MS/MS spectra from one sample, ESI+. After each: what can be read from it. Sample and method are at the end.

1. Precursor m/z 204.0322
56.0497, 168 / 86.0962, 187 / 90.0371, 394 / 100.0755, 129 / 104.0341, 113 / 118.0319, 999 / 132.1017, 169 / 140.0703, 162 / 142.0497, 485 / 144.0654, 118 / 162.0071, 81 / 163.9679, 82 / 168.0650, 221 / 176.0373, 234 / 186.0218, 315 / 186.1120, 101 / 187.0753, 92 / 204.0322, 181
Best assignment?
Ion C7H10NO4S+, likely [M+H]+ of C7H9NO4S; structure open. Observed at 0.5 min.
Chance of each structure for C7H9NO4S [M+H]+: 0.20 O=C(O)CC(=O)NC1CCSC1=O (in silico); 0.80 other

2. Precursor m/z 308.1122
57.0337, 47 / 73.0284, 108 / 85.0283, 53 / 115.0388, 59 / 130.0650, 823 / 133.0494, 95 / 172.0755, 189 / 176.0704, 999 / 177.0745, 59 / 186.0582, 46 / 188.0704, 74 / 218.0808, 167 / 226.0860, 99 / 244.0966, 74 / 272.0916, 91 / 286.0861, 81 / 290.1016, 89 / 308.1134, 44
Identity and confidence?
Ion C15H18NO6+, likely [M+H]+ of C15H17NO6; structure open. Likely class: Nucleoside and nucleotide analogues. Observed at 2.8 min.

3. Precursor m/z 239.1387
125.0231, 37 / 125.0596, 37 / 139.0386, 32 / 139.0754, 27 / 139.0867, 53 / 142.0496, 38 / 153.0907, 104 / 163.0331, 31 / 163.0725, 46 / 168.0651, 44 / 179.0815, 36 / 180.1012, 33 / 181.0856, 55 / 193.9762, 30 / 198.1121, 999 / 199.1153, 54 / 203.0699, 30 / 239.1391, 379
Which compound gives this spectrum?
Tentative composition C12H19N2O3+. Observed at 3.0 min.

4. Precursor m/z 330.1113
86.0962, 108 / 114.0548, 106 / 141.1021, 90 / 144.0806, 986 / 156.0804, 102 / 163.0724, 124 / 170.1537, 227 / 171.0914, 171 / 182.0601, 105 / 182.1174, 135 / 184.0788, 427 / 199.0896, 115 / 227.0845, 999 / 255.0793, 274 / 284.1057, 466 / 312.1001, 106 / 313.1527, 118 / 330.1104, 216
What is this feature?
Tentative composition C13H20N3O5S+. Observed at 3.5 min.

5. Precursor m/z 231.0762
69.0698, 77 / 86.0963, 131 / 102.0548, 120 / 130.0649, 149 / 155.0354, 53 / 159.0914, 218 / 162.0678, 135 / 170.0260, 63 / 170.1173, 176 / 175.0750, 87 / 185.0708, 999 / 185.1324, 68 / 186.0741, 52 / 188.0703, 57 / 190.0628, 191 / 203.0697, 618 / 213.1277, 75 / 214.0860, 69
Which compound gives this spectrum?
Ion formula C12H11N2O3+; adduct and structure open. Observed at 3.6 min.

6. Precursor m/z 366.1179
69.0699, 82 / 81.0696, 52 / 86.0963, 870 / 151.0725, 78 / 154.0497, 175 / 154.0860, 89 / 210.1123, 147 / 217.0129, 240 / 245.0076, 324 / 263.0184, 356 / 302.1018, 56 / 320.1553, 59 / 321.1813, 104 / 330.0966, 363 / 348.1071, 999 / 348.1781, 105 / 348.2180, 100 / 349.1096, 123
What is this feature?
Tentative composition C17H20NO8+. Observed at 3.7 min.

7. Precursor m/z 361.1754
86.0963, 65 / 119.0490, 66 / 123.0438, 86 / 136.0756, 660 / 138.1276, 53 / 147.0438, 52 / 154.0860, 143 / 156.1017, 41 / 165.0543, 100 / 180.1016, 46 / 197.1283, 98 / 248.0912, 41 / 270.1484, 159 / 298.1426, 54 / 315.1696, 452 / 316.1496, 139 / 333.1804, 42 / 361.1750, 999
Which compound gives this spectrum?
Tentative composition C19H25N2O5+. Observed at 3.8 min.

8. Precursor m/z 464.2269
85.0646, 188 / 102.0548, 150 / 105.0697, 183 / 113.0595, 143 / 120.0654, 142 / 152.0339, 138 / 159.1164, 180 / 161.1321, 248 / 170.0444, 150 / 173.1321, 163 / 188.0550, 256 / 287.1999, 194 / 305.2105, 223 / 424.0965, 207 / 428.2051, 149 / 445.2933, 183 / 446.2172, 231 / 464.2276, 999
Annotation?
Ion C24H34NO8+, likely [M+H]+ of C24H33NO8; structure open. Observed at 3.9 min.
Chance of each structure for C24H33NO8 [M+H]+: 0.12 CC1CCC2C(C=CC(C)C2C(=O)c2c(O)c(C3(O)CCC(O)C(O)C3O)cn(O)c2=O)C1; 0.88 other

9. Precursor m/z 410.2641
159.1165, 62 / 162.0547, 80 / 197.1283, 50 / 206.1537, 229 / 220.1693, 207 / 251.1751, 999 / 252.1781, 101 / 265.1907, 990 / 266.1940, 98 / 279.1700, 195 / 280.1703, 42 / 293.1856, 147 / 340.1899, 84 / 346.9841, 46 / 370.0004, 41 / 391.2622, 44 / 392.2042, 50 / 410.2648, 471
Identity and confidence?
C21H36N3O5+ fits the precursor and fragments; [M+H]+ of C21H35N3O5. Structure not assigned. Observed at 4.6 min.

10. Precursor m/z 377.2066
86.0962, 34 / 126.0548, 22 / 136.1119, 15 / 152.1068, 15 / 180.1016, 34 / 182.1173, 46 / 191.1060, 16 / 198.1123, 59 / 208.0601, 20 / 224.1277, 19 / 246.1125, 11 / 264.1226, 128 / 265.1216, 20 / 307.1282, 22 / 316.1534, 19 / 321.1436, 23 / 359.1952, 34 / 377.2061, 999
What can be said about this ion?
Best formula C20H28N2O5 as [M+H]+; not identified further. Observed at 4.7 min.

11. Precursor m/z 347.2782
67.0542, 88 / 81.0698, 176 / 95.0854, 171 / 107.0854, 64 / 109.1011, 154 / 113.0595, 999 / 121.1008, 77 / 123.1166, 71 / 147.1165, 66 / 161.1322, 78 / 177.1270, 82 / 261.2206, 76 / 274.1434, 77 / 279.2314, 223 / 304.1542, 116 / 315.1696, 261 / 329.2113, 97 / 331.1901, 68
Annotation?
Ion C19H39O5+, likely [M+H]+ of C19H38O5; structure open. Likely class: Fatty Acyls. Observed at 5.1 min.

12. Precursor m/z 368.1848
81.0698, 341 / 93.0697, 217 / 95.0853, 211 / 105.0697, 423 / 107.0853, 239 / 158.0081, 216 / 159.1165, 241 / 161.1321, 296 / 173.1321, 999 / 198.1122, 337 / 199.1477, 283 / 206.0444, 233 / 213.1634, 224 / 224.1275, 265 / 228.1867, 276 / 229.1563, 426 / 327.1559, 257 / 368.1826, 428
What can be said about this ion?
Ion formula C22H26NO4+; adduct and structure open. Observed at 5.5 min.

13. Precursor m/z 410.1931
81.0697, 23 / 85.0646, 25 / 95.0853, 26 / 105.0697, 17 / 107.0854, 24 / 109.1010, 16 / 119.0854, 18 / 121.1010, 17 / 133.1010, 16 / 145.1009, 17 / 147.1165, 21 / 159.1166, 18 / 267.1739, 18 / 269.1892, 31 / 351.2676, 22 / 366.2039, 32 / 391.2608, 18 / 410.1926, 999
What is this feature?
Ion formula C22H29NNaO5+; adduct and structure open. This ion alone may not settle the call. Observed at 5.7 min.

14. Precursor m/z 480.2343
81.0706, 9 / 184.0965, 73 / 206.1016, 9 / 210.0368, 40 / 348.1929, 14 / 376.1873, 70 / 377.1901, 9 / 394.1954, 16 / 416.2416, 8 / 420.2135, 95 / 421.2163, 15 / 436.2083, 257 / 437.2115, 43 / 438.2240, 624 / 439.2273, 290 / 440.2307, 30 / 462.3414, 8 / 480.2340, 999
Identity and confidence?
Ion C26H35NNaO6+, likely [M+Na]+ of C26H35NO6; structure open. Observed at 5.7 min.

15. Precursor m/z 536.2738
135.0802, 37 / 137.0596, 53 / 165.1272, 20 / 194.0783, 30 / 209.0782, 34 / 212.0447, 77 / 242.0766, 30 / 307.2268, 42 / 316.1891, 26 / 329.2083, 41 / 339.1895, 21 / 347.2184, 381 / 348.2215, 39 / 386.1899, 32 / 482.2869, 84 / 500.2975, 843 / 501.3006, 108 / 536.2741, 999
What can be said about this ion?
Ion C27H44ClNNaO6+, likely [M+Na]+ of C27H44ClNO6; structure open. Observed at 6.7 min.

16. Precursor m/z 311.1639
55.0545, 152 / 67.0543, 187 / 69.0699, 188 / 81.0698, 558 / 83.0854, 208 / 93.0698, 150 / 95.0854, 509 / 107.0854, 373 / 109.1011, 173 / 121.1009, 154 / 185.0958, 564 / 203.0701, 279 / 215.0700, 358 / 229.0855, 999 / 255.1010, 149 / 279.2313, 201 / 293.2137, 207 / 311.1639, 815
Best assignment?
Ion formula C20H23O3+; adduct and structure open. Observed at 6.8 min.

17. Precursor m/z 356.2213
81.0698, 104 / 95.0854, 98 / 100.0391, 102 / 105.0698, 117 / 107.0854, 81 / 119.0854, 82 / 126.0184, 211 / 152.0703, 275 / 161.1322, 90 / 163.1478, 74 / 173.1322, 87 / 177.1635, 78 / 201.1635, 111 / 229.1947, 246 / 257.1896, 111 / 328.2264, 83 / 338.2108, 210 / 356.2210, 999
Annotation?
Tentative composition C22H30NO3+. Observed at 7.3 min.

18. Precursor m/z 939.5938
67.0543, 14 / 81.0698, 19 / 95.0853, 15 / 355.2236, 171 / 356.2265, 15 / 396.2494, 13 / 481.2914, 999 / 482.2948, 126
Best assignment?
Ion C56H84NaO10+, likely [2M+Na]+ of C28H42O5; structure open. Likely class: Prenol lipids. This ion alone may not settle the call. Observed at 8.0 min.

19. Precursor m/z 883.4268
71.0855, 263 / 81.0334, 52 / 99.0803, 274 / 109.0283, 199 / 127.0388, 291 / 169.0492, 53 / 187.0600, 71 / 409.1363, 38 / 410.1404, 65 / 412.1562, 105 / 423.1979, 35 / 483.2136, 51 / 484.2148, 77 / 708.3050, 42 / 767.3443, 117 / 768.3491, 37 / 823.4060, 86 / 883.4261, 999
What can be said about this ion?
Ion C42H68NaO18+, likely [M+Na]+ of C42H68O18; structure open. Observed at 8.5 min.

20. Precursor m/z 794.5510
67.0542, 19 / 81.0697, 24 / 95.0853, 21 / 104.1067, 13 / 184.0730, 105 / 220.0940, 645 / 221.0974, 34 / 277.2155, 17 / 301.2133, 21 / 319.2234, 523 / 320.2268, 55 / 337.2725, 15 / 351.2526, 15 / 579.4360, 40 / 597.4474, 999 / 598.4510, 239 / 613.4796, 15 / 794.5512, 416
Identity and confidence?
Unknown. Observed at 8.7 min.

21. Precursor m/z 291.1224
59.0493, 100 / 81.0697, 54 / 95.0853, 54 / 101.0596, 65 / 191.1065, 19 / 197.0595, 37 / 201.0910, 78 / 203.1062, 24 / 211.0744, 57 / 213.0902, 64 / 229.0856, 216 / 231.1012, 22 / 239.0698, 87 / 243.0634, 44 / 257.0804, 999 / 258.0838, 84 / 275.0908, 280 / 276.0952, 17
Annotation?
Ion formula C16H19O5+; adduct and structure open. Observed at 11.1 min.

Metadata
Species: Alternaria
Mass spectrometer: Q Exactive
Time: 3 weeks
Extract: ethyl acetate
Method: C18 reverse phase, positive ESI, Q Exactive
Material: fungal culture extract
Study: Chemical and Genetic Fungal Diversity
MassIVE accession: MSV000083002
